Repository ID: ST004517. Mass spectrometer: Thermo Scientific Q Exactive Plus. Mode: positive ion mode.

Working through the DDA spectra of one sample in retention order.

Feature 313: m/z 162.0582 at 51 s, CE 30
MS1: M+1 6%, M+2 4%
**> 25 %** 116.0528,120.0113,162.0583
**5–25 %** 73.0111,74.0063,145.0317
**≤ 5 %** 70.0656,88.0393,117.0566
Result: Ion formula C6H12NO2S+; adduct and structure open. Likely class: Carboxylic acids and derivatives. Confidence 1.00.
Fragment ions: 162.0583 C6H12NO2S+ (precursor) | 145.0317 C6H9O2S+ (NH3 lost) | 120.0113 C3H6NO2S+ (C3H6 lost) | 116.0528 C5H10NS+ (CH2O2 lost) | 74.0063 C2H4NS+ (C4H8O2 lost) | 73.0111 C3H5S+ (C3H7NO2 lost)

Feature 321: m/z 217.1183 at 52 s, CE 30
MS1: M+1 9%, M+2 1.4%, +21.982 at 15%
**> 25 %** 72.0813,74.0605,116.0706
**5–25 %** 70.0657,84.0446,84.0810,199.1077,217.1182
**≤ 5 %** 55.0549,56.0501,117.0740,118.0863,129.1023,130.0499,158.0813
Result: Likely formula C9H16N2O4 ([M+H]+, ion C9H17N2O4+). Confidence 1.00.
Fragment ions: 217.1182 C9H17N2O4+ (precursor) | 199.1077 C9H15N2O3+ (H2O lost) | 116.0706 C5H10NO2+ (C4H7NO2 lost) | 84.0810 C5H10N+ (C4H7NO4 lost) | 84.0446 C4H6NO+ (C5H11NO3 lost) | 74.0605 C3H8NO+ (C6H9NO3 lost) | 72.0813 C4H10N+ (C5H7NO4 lost) | 70.0657 C4H8N+ (C5H9NO4 lost)
Chance of each structure for C9H16N2O4 [M+H]+: 0.30 H-thr-pro-oh, CC(O)C(N)C(=O)N1CCCC1C(=O)O | 0.70 none of these

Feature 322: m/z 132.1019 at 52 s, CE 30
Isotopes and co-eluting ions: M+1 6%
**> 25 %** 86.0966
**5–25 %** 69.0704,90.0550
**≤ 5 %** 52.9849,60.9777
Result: Ion formula C6H14NO2+; adduct and structure open. Likely class: Carboxylic acids and derivatives. Possibly formed in the source. Confidence 1.00.
Fragment ions: 90.0550 C3H8NO2+ (C3H6 lost) | 86.0966 C5H12N+ (CH2O2 lost) | 69.0704 C5H9+ (CH5NO2 lost)

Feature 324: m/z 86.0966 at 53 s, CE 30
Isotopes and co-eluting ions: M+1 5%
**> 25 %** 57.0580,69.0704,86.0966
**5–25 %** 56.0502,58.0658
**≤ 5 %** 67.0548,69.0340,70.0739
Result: Ion formula C5H12N+; adduct and structure open. Possibly formed in the source. Confidence 1.00.
Fragment ions: 86.0966 C5H12N+ (precursor) | 69.0704 C5H9+ (NH3 lost) | 58.0658 C3H8N+ (C2H4 lost) | 56.0502 C3H6N+ (C2H6 lost)

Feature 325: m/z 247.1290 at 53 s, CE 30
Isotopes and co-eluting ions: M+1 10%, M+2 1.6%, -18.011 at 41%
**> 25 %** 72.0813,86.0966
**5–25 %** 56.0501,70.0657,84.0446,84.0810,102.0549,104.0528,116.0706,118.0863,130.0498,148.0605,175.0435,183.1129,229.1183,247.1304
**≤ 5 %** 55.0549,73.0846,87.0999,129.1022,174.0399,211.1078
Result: Likely formula C10H18N2O5 ([M+H]+, ion C10H19N2O5+). Likely class: Carboxylic acids and derivatives. Confidence 0.95.
Fragment ions: 247.1304 C10H19N2O5+ (precursor) | 229.1183 C10H17N2O4+ (H2O lost) | 183.1129 C9H15N2O2+ (CH2O2 + H2O lost) | 148.0605 C5H10NO4+ (C5H9NO lost) | 130.0498 C5H8NO3+ (C5H11NO2 lost) | 118.0863 C5H12NO2+ (C5H7NO3 lost) | 116.0706 C5H10NO2+ (C5H9NO3 lost) | 102.0549 C4H8NO2+ (C6H11NO3 lost) | 86.0966 C5H12N+ (C5H7NO5 lost) | 84.0810 C5H10N+ (C5H9NO5 lost) | 84.0446 C4H6NO+ (C6H13NO4 lost) | 72.0813 C4H10N+ (C6H9NO5 lost) | 70.0657 C4H8N+ (C6H11NO5 lost) | 56.0501 C3H6N+ (C7H13NO5 lost) | 55.0549 C4H7+ (C6H12N2O5 lost)
Chance of each structure for C10H18N2O5 [M+H]+: 0.30 Val-Glu, CC(C)C(N)C(=O)NC(CCC(=O)O)C(=O)O | 0.04 gamma-glutamylvaline, CC(C)C(NC(=O)CCC(N)C(=O)O)C(=O)O | 0.66 none of these

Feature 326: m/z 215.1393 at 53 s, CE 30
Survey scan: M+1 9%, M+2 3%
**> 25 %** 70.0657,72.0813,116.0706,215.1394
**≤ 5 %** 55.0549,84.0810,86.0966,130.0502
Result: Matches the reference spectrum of Valylproline. Formula C10H18N2O3, ion [M+H]+, structure CC(C)C(N)C(=O)N1CCCC1C(=O)O.
Fragment ions: 215.1394 C10H19N2O3+ (precursor) | 116.0706 C5H10NO2+ from *N1CCCC1C(=O)O | 86.0966 C5H12N+ (C5H7NO3 lost) | 84.0810 C5H10N+ (C5H9NO3 lost) | 72.0813 C4H10N+ valine immonium | 70.0657 C4H8N+ pyrrolinium (proline/pyrrolidine immonium) | 55.0549 C4H7+ (C6H12N2O3 lost)

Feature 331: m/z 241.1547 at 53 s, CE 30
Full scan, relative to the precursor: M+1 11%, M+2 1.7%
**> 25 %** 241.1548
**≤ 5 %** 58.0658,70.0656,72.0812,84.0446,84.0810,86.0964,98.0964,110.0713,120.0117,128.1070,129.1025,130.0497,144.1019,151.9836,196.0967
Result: Ion formula C12H21N2O3+; adduct and structure open. Likely class: Carboxylic acids and derivatives. Confidence 1.00.
Fragment ions: 241.1548 C12H21N2O3+ (precursor) | 196.0967 C10H14NO3+ (C2H7N lost) | 144.1019 C7H14NO2+ (C5H7NO lost) | 130.0497 C5H8NO3+ (C7H13N lost) | 129.1025 C6H13N2O+ (C6H8O2 lost) | 128.1070 C7H14NO+ (C5H7NO2 lost) | 98.0964 C6H12N+ (C6H9NO3 lost) | 86.0964 C5H12N+ (C7H9NO3 lost) | 84.0810 C5H10N+ (C7H11NO3 lost) | 84.0446 C4H6NO+ (C8H15NO2 lost) | 72.0812 C4H10N+ (C8H11NO3 lost) | 70.0656 C4H8N+ (C8H13NO3 lost) | 58.0658 C3H8N+ (C9H13NO3 lost)
Chance of each structure: 0.30 N,N-dimethyl-prolyl-proline, C[N+]1(C)CCCC1C(=O)N1CCCC1C(=O)O as [M]+ | 0.03 CN(C)CCC=CC(=O)N1CCCC1C(=O)O as [M+H]+ (in silico) | 0.67 none of these

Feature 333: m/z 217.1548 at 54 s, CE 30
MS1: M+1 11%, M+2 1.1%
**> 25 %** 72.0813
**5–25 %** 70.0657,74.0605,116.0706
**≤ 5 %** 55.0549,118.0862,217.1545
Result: Likely formula C10H20N2O3 ([M+H]+, ion C10H21N2O3+). Likely class: Carboxylic acids and derivatives. Confidence 0.97.
Fragment ions: 217.1545 C10H21N2O3+ (precursor) | 116.0706 C5H10NO2+ (C5H11NO lost) | 74.0605 C3H8NO+ (C7H13NO2 lost) | 72.0813 C4H10N+ (C6H11NO3 lost) | 70.0657 C4H8N+ (C6H13NO3 lost) | 55.0549 C4H7+ (C6H14N2O3 lost)

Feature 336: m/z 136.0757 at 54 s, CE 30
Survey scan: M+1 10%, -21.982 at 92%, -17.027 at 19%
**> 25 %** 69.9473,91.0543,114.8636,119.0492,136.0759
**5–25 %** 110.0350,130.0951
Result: Ion formula C8H10NO+; adduct and structure open. Possibly formed in the source. Confidence 0.93.
Fragment ions: 136.0759 C8H10NO+ (precursor) | 119.0492 C8H7O+ (NH3 lost) | 91.0543 C7H7+ (CH3NO lost)

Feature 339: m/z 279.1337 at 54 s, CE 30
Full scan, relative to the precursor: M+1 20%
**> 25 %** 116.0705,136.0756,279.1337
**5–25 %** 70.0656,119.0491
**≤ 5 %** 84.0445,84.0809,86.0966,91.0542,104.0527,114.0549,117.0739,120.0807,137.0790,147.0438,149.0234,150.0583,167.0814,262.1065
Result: Likely formula C14H18N2O4 ([M+H]+, ion C14H19N2O4+). Likely class: Carboxylic acids and derivatives. Confidence 0.99.
Fragment ions: 279.1337 C14H19N2O4+ (precursor) | 149.0234 C8H5O3+ (C6H14N2O lost) | 136.0756 C8H10NO+ (C6H9NO3 lost) | 119.0491 C8H7O+ (C6H12N2O3 lost) | 116.0705 C5H10NO2+ (C9H9NO2 lost) | 114.0549 C5H8NO2+ (C9H11NO2 lost) | 91.0542 C7H7+ (C7H12N2O4 lost) | 84.0809 C5H10N+ (C9H9NO4 lost) | 70.0656 C4H8N+
Chance of each structure for C14H18N2O4 [M+H]+: 0.30 tyrosyl-proline, NC(Cc1ccc(O)cc1)C(=O)N1CCCC1C(=O)O | 0.70 none of these

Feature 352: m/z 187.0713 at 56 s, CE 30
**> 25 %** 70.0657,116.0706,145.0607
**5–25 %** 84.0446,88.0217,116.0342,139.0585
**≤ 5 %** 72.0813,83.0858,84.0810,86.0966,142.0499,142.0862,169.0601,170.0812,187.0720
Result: Ion formula C7H11N2O4+; adduct and structure open. Confidence 0.91.
Fragment ions: 187.0720 C7H11N2O4+ (precursor) | 145.0607 C5H9N2O3+ (C2H2O lost) | 142.0499 C6H8NO3+ (CH3NO lost) | 116.0706 C5H10NO2+ (C2HNO2 lost) | 116.0342 C4H6NO3+ (C3H5NO lost) | 84.0810 C5H10N+ (C2HNO4 lost) | 84.0446 C4H6NO+ (C3H5NO3 lost) | 70.0657 C4H8N+ (C3H3NO4 lost)

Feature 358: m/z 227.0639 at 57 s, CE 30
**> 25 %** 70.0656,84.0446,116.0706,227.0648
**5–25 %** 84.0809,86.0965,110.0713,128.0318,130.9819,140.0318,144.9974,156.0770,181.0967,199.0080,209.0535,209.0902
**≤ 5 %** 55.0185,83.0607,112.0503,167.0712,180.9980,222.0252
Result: Ion formula C7H12N2NaO5+; adduct and structure open. Another ion of the same compound would help confirm this. Confidence 0.95.
Fragment ions: 227.0648 C7H12N2NaO5+ (precursor) | 209.0535 C7H10N2NaO4+ (H2O lost) | 140.0318 C4H7NNaO3+ (C3H5NO2 lost) | 128.0318 C3H7NNaO3+ (C4H5NO2 lost) | 116.0706 C5H10NO2+ (C2H2NNaO3 lost) | 86.0965 C5H12N+ (C2NNaO5 lost) | 84.0809 C5H10N+ (C2H2NNaO5 lost) | 84.0446 C4H6NO+ (C3H6NNaO4 lost) | 83.0607 C4H7N2+ (C3H5NaO5 lost) | 70.0656 C4H8N+ (C3H4NNaO5 lost) | 55.0185 C3H3O+ (C4H9N2NaO4 lost)

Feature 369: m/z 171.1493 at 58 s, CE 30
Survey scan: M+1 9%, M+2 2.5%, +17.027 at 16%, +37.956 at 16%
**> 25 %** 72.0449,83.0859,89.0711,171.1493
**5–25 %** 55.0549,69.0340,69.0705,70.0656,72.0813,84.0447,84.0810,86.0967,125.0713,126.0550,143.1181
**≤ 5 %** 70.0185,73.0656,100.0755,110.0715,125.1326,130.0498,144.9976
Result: Likely formula C9H18N2O ([M+H]+, ion C9H19N2O+). Confidence 0.90.
Fragment ions: 171.1493 C9H19N2O+ (precursor) | 143.1181 C7H15N2O+ (C2H4 lost) | 89.0711 C3H9N2O+ (C6H10 lost) | 86.0967 C5H12N+ (C4H7NO lost) | 84.0810 C5H10N+ (C4H9NO lost) | 84.0447 C4H6NO+ (C5H13N lost) | 83.0859 C6H11+ (C3H8N2O lost) | 72.0813 C4H10N+ (C5H9NO lost) | 72.0449 C3H6NO+ (C6H13N lost) | 70.0656 C4H8N+ (C5H11NO lost) | 69.0705 C5H9+ (C4H10N2O lost) | 69.0340 C4H5O+ (C5H14N2 lost) | 55.0549 C4H7+ (C5H12N2O lost)
Chance of each structure for C9H18N2O [M+H]+: 0.18 3-Cyclohexyl-1,1-dimethylurea, CN(C)C(=O)NC1CCCCC1 | 0.82 none of these

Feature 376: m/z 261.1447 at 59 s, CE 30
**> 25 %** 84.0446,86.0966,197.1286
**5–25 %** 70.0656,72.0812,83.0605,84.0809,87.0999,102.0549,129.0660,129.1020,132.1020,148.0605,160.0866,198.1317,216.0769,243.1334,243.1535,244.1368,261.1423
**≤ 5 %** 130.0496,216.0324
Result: Likely formula C11H20N2O5 ([M+H]+, ion C11H21N2O5+). Confidence 0.96.
Fragment ions: 261.1423 C11H21N2O5+ (precursor) | 243.1334 C11H19N2O4+ (H2O lost) | 197.1286 C10H17N2O2+ (CH2O2 + H2O lost) | 148.0605 C5H10NO4+ (C6H11NO lost) | 132.1020 C6H14NO2+ (C5H7NO3 lost) | 130.0496 C5H8NO3+ (C6H13NO2 lost) | 129.1020 C6H13N2O+ (C5H8O4 lost) | 129.0660 C5H9N2O2+ (C6H12O3 lost) | 102.0549 C4H8NO2+ (C7H13NO3 lost) | 86.0966 C5H12N+ (C6H9NO5 lost) | 84.0809 C5H10N+ (C6H11NO5 lost) | 84.0446 C4H6NO+ (C7H15NO4 lost) | 83.0605 C4H7N2+ (C7H14O5 lost) | 72.0812 C4H10N+ (C7H11NO5 lost) | 70.0656 C4H8N+ (C7H13NO5 lost)
Chance of each structure for C11H20N2O5 [M+H]+: 0.09 Glu-Leu, CC(C)CC(NC(=O)C(N)CCC(=O)O)C(=O)O | 0.09 glutamylisoleucine, CCC(C)C(NC(=O)C(N)CCC(=O)O)C(=O)O | 0.82 none of these

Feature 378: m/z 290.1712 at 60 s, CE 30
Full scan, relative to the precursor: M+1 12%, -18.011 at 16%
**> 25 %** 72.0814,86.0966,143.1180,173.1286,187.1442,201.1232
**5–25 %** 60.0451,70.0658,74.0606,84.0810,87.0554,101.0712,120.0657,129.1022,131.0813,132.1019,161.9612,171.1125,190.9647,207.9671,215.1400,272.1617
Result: Likely formula C12H23N3O5 ([M+H]+, ion C12H24N3O5+). Confidence 0.96.
Fragment ions: 272.1617 C12H22N3O4+ (H2O lost) | 215.1400 C10H19N2O3+ (C2H5NO2 lost) | 201.1232 C9H17N2O3+ (C3H7NO2 lost) | 187.1442 C9H19N2O2+ (C3H5NO3 lost) | 173.1286 C8H17N2O2+ (C4H7NO3 lost) | 171.1125 C8H15N2O2+ (C4H9NO3 lost) | 143.1180 C7H15N2O+ (C5H9NO4 lost) | 132.1019 C6H14NO2+ (C6H10N2O3 lost) | 131.0813 C5H11N2O2+ (C7H13NO3 lost) | 129.1022 C6H13N2O+ (C6H11NO4 lost) | 120.0657 C4H10NO3+ (C8H14N2O2 lost) | 101.0712 C4H9N2O+ (C8H15NO4 lost) | 87.0554 C3H7N2O+ | 86.0966 C5H12N+ | 84.0810 C5H10N+ | 74.0606 C3H8NO+ | 72.0814 C4H10N+ | 70.0658 C4H8N+ | 60.0451 C2H6NO+
Chance of each structure for C12H23N3O5 [M+H]+: 0.16 Leu-Ser-Ala, CC(C)CC(N)C(=O)NC(CO)C(=O)NC(C)C(=O)O | 0.05 Ile-Ser-Ala, CCC(C)C(N)C(=O)NC(CO)C(=O)NC(C)C(=O)O | 0.79 none of these

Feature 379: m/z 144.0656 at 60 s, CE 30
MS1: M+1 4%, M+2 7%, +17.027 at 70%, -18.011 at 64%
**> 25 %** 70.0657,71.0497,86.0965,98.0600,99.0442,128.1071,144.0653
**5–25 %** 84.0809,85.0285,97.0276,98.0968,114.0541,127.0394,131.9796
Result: Ion formula C6H10NO3+; adduct and structure open. Confidence 0.98.
Fragment ions: 144.0653 C6H10NO3+ (precursor) | 127.0394 C6H7O3+ (NH3 lost) | 114.0541 C5H8NO2+ (CH2O lost) | 99.0442 C5H7O2+ (CH3NO lost) | 98.0600 C5H8NO+ (CH2O2 lost) | 97.0276 C5H5O2+ (CH5NO lost) | 85.0285 C4H5O2+ (C2H5NO lost) | 71.0497 C4H7O+ (C2H3NO2 lost) | 70.0657 C4H8N+ (C2H2O3 lost)
Chance of each structure for C6H9NO3 [M+H]+: 0.07 5-amino-3-methyl-5-oxopent-2-enoic acid, CC(=CC(=O)O)CC(N)=O | 0.05 3-carbamoylpent-3-enoic acid, CC=C(CC(=O)O)C(N)=O | 0.88 none of these

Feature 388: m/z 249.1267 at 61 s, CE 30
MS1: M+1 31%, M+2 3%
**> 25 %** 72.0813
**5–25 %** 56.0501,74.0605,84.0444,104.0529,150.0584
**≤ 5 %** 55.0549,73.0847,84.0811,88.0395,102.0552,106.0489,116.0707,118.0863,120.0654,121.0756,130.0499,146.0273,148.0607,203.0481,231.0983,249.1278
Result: [M+H]+ of C10H20N2O3S; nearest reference CSCCC(NC(=O)C(N)C(C)C)C(=O)O, or a close isomer.
Fragment ions: 249.1278 C10H21N2O3S+ (precursor) | 150.0584 C5H12NO2S+ (C5H9NO lost) | 130.0499 C5H8NO3+ (C5H13NS lost) | 104.0529 C4H10NS+ (C6H11NO3 lost) | 102.0552 C4H8NO2+ (C6H13NOS lost) | 84.0811 C5H10N+ (C5H11NO3S lost) | 84.0444 C4H6NO+ (C6H15NO2S lost) | 72.0813 C4H10N+ (C6H11NO3S lost) | 56.0501 C3H6N+ (C7H15NO3S lost) | 55.0549 C4H7+ (C6H14N2O3S lost)

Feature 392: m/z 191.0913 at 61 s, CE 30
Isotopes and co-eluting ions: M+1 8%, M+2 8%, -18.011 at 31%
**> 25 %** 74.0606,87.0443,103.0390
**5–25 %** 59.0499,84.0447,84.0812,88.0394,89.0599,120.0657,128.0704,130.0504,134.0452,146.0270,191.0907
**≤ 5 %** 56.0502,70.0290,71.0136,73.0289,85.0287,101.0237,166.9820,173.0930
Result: Ion formula C8H15O5+; adduct and structure open. Confidence 0.98.
Fragment ions: 191.0907 C8H15O5+ (precursor) | 103.0390 C4H7O3+ (C4H8O2 lost) | 89.0599 C4H9O2+ (C4H6O3 lost) | 87.0443 C4H7O2+ (C4H8O3 lost) | 85.0287 C4H5O2+ (C4H10O3 lost) | 71.0136 C3H3O2+ (C5H12O3 lost) | 59.0499 C3H7O+ (C5H8O4 lost)
Chance of each structure for C8H14O5 [M+H]+: 0.17 2-(1,3-dioxolan-2-ylmethoxymethyl)-1,3-dioxolane, C1COC(COCC2OCCO2)O1 | 0.03 2-[2-[2-(2-hydroxyethoxy)ethenoxy]ethenoxy]ethanol, OCCOC=COC=COCCO | 0.80 none of these

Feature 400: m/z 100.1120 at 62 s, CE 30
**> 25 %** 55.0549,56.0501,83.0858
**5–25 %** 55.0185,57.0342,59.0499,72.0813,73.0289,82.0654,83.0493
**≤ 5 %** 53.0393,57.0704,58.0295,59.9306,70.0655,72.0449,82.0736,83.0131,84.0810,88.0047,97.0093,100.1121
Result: Likely formula C6H13N ([M+H]+, ion C6H14N+). Confidence 0.95.
Fragment ions: 100.1121 C6H14N+ (precursor) | 84.0810 C5H10N+ (CH4 lost) | 83.0858 C6H11+ (NH3 lost) | 72.0813 C4H10N+ (C2H4 lost) | 56.0501 C3H6N+ (C3H8 lost) | 55.0549 C4H7+ (C2H7N lost)
Chance of each structure for C6H13N [M+H]+: 0.43 Cyclohexylamine, NC1CCCCC1 | 0.57 none of these

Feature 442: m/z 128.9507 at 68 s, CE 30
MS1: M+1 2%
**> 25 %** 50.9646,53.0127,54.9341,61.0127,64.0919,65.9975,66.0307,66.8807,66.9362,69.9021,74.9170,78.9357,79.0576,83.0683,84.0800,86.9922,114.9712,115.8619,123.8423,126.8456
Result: Unknown.

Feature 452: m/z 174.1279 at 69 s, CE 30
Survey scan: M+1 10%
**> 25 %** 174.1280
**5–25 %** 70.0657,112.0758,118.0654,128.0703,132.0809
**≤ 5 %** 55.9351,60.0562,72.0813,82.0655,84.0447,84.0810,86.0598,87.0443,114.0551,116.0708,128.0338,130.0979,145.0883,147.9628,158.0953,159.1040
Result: Ion formula C12H16N+; adduct and structure open. Confidence 0.91.
Fragment ions: 174.1280 C12H16N+ (precursor) | 159.1040 C11H13N+• | 145.0883 C10H11N+• | 132.0809 C9H10N+ (C3H6 lost) | 118.0654 C8H8N+ (C4H8 lost) | 84.0810 C5H10N+ (C7H6 lost) | 82.0655 C5H8N+ (C7H8 lost) | 72.0813 C4H10N+ (C8H6 lost) | 70.0657 C4H8N+ (C8H8 lost)
Chance of each structure for C12H15N [M+H]+: 0.11 2,2,4-Trimethyl-1,2-dihydroquinoline, CC1=CC(C)(C)Nc2ccccc21 | 0.89 none of these

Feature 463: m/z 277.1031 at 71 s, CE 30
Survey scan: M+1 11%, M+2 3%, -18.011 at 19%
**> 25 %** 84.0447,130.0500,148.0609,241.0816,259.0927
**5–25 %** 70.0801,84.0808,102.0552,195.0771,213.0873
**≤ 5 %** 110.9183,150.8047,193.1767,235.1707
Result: Likely formula C10H16N2O7 ([M+H]+, ion C10H17N2O7+). Likely class: Carboxylic acids and derivatives. Confidence 0.93.
Fragment ions: 259.0927 C10H15N2O6+ (H2O lost) | 241.0816 C10H13N2O5+ (2 H2O lost) | 213.0873 C9H13N2O4+ (CH2O2 + H2O lost) | 195.0771 C9H11N2O3+ (CH6O4 lost) | 148.0609 C5H10NO4+ (C5H7NO3 lost) | 130.0500 C5H8NO3+ (C5H9NO4 lost) | 102.0552 C4H8NO2+ (C6H9NO5 lost) | 84.0808 C5H10N+ (C5H7NO7 lost) | 84.0447 C4H6NO+ (C6H11NO6 lost)
Chance of each structure for C10H16N2O7 [M+H]+: 0.19 Glu-glu, NC(CCC(=O)O)C(=O)NC(CCC(=O)O)C(=O)O | 0.04 .gamma.-Glutamyl-L-glutamic Acid, NC(CCC(=O)NC(CCC(=O)O)C(=O)O)C(=O)O | 0.77 none of these

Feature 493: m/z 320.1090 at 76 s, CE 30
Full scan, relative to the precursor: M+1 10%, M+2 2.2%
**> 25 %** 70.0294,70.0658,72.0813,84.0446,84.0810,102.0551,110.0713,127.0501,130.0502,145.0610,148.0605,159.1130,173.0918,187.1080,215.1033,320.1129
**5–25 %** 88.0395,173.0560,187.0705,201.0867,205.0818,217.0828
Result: Likely formula C11H17N3O8 ([M+H]+, ion C11H18N3O8+). Confidence 0.99.
Fragment ions: 217.0828 C8H13N2O5+ (C3H5NO3 lost) | 215.1033 C9H15N2O4+ (C2H3NO4 lost) | 205.0818 C7H13N2O5+ (C4H5NO3 lost) | 201.0867 C8H13N2O4+ (C3H5NO4 lost) | 187.1080 C8H15N2O3+ (C3H3NO5 lost) | 187.0705 C7H11N2O4+ (C4H7NO4 lost) | 173.0918 C7H13N2O3+ (C4H5NO5 lost) | 173.0560 C6H9N2O4+ (C5H9NO4 lost) | 159.1130 C7H15N2O2+ (C4H3NO6 lost) | 148.0605 C5H10NO4+ (C6H8N2O4 lost) | 145.0610 C5H9N2O3+ (C6H9NO5 lost) | 130.0502 C5H8NO3+ (C6H10N2O5 lost) | 127.0501 C5H7N2O2+ (C6H11NO6 lost) | 110.0713 C5H8N3+ | 102.0551 C4H8NO2+ | 88.0395 C3H6NO2+ | 84.0810 C5H10N+ | 84.0446 C4H6NO+ | 72.0813 C4H10N+ | 70.0658 C4H8N+ | 70.0294 C3H4NO+
Chance of each structure for C11H17N3O8 [M+H]+: 0.34 Asp-Gly-Glu, NC(CC(=O)O)C(=O)NCC(=O)NC(CCC(=O)O)C(=O)O | 0.19 Gly-Asp-Glu, NCC(=O)NC(CC(=O)O)C(=O)NC(CCC(=O)O)C(=O)O | 0.47 none of these

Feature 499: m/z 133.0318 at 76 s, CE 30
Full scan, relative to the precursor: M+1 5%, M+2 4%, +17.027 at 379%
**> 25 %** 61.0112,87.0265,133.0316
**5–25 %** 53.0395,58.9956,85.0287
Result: Ion formula C5H9O2S+; adduct and structure open. Confidence 1.00.
Fragment ions: 133.0316 C5H9O2S+ (precursor) | 87.0265 C4H7S+ (CH2O2 lost) | 85.0287 C4H5O2+ (CH4S lost) | 61.0112 C2H5S+ (C3H4O2 lost) | 58.9956 C2H3S+ (C3H6O2 lost) | 53.0395 C4H5+ (CH4O2S lost)

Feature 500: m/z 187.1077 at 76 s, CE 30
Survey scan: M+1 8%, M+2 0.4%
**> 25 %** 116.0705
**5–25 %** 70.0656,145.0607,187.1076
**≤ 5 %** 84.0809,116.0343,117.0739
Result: Ion formula C8H15N2O3+; adduct and structure open. Confidence 1.00.
Fragment ions: 187.1076 C8H15N2O3+ (precursor) | 145.0607 C5H9N2O3+ (C3H6 lost) | 116.0705 C5H10NO2+ (C3H5NO lost) | 116.0343 C4H6NO3+ (C4H9N lost) | 70.0656 C4H8N+ (C4H7NO3 lost)
